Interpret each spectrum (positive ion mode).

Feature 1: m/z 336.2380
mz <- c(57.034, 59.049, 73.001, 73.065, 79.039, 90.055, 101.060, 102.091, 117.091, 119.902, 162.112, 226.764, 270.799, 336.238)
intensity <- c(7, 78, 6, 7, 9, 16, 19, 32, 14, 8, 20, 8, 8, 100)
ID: Formula only (level 4): ion C16H34NO6+; adduct uncertain. Observed at 146 s.
Peak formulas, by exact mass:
- 57.034 C3H5O+
- 59.049 C3H7O+
- 73.065 C4H9O+
- 79.039 C2H7O3+
- 101.060 C5H9O2+
- 117.091 C6H13O2+
- 162.112 C7H16NO3+
- 336.238 C16H34NO6+ (precursor)

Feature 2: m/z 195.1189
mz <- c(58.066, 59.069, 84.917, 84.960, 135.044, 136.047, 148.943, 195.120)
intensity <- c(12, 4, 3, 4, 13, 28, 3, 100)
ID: Unknown. Observed at 155 s.

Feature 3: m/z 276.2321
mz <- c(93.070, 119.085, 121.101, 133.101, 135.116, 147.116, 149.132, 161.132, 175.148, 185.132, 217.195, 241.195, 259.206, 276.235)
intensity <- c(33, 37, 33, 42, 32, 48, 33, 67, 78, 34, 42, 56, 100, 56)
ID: Ion formula C18H30NO+; adduct and structure open. Observed at 305 s.
Peak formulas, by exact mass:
- 93.070 C7H9+
- 119.085 C9H11+
- 121.101 C9H13+
- 133.101 C10H13+
- 135.116 C10H15+
- 147.116 C11H15+
- 149.132 C11H17+
- 161.132 C12H17+
- 175.148 C13H19+
- 217.195 C16H25+
- 241.195 C18H25+
- 259.206 C18H27O+

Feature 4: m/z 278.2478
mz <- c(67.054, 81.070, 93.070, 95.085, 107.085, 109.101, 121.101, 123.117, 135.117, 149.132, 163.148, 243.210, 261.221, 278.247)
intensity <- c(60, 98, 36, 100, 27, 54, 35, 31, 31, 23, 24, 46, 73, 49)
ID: Ion formula C18H32NO+; adduct and structure open. Observed at 345 s.
Peak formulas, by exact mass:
- 67.054 C5H7+
- 81.070 C6H9+
- 93.070 C7H9+
- 95.085 C7H11+
- 107.085 C8H11+
- 109.101 C8H13+
- 121.101 C9H13+
- 123.117 C9H15+
- 135.117 C10H15+
- 149.132 C11H17+
- 163.148 C12H19+
- 243.210 C18H27+
- 261.221 C18H29O+
- 278.247 C18H32NO+ (precursor)

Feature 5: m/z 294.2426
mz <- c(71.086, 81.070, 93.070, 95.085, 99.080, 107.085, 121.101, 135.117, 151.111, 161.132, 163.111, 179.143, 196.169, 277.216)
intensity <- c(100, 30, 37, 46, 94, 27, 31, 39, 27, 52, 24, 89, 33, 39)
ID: Ion formula C18H32NO2+; adduct and structure open. Observed at 354 s.
Peak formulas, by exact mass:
- 71.086 C5H11+
- 81.070 C6H9+
- 93.070 C7H9+
- 95.085 C7H11+
- 99.080 C6H11O+
- 107.085 C8H11+
- 121.101 C9H13+
- 135.117 C10H15+
- 151.111 C10H15O+
- 161.132 C12H17+
- 163.111 C11H15O+
- 179.143 C12H19O+
- 196.169 C12H22NO+
- 277.216 C18H29O2+

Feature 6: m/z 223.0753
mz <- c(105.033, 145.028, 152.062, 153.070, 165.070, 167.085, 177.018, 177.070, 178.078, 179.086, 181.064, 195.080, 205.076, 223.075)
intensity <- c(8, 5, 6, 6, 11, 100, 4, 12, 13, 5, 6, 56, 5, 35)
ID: Ion formula C15H11O2+; adduct and structure open. Observed at 376 s.
Peak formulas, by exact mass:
- 105.033 C7H5O+
- 145.028 C9H5O2+
- 153.070 C12H9+
- 165.070 C13H9+
- 167.085 C13H11+
- 177.070 C14H9+
- 178.078 C14H10+•
- 179.086 C14H11+
- 181.064 C13H9O+
- 195.080 C14H11O+
- 223.075 C15H11O2+ (precursor)

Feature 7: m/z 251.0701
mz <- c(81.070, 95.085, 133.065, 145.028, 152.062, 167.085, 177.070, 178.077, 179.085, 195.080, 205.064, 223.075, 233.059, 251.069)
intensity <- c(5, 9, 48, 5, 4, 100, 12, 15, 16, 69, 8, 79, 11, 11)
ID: Ion formula C16H11O3+; adduct and structure open. Observed at 380 s.
Peak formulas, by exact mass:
- 145.028 C9H5O2+
- 167.085 C13H11+
- 177.070 C14H9+
- 178.077 C14H10+•
- 179.085 C14H11+
- 195.080 C14H11O+
- 205.064 C15H9O+
- 223.075 C15H11O2+
- 233.059 C16H9O2+
- 251.069 C16H11O3+ (precursor)

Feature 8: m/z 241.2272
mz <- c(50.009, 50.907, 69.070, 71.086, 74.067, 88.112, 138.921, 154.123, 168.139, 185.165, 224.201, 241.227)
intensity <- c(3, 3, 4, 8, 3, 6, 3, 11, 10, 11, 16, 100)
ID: C14H29N2O+; most likely C14H28N2O as [M+H]+. No structure assigned. Observed at 440 s.
Peak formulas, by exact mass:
- 69.070 C5H9+
- 71.086 C5H11+
- 88.112 C5H14N+
- 154.123 C9H16NO+
- 168.139 C10H18NO+
- 185.165 C10H21N2O+
- 224.201 C14H26NO+
- 241.227 C14H29N2O+ (precursor)

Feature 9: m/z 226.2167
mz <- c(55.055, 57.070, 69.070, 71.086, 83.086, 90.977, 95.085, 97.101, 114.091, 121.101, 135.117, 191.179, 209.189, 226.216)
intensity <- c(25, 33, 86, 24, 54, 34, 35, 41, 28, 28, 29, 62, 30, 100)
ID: Level 3: related to FA 18:1 amide, with -C4H8 (-56.0626 Da). Ion C14H28NO+, neutral C14H27NO. Most simply C4H8 fewer (shorter chain), position undetermined. The link is tentative. Observed at 470 s.
Peak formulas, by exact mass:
- 55.055 C4H7+
- 57.070 C4H9+
- 69.070 C5H9+
- 71.086 C5H11+
- 83.086 C6H11+
- 95.085 C7H11+
- 97.101 C7H13+
- 114.091 C6H12NO+
- 121.101 C9H13+
- 191.179 C14H23+
- 209.189 C14H25O+
- 226.216 C14H28NO+ (precursor)

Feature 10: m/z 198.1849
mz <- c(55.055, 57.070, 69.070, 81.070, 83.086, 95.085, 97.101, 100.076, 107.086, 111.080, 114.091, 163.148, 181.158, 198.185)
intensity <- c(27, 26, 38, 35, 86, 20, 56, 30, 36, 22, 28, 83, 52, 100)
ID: Ion formula C12H24NO+; adduct and structure open. Class: Fatty Acyls. Observed at 470 s.
Peak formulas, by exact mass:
- 55.055 C4H7+
- 57.070 C4H9+
- 69.070 C5H9+
- 81.070 C6H9+
- 83.086 C6H11+
- 95.085 C7H11+
- 97.101 C7H13+
- 100.076 C5H10NO+
- 107.086 C8H11+
- 111.080 C7H11O+
- 114.091 C6H12NO+
- 163.148 C12H19+
- 181.158 C12H21O+
- 198.185 C12H24NO+ (precursor)

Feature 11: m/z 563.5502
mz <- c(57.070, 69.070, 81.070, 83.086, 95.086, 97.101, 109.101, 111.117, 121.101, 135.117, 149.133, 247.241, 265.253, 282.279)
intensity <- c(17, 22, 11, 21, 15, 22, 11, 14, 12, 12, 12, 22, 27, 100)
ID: Ion formula C36H71N2O2+; adduct and structure open. Class: Fatty Acyls. Observed at 472 s.
Peak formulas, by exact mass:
- 57.070 C4H9+
- 69.070 C5H9+
- 81.070 C6H9+
- 83.086 C6H11+
- 95.086 C7H11+
- 97.101 C7H13+
- 109.101 C8H13+
- 111.117 C8H15+
- 121.101 C9H13+
- 135.117 C10H15+
- 149.133 C11H17+
- 247.241 C18H31+
- 265.253 C18H33O+
- 282.279 C18H36NO+

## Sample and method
Source given for the study: environmental samples
Instrument: Q Exactive
Preparation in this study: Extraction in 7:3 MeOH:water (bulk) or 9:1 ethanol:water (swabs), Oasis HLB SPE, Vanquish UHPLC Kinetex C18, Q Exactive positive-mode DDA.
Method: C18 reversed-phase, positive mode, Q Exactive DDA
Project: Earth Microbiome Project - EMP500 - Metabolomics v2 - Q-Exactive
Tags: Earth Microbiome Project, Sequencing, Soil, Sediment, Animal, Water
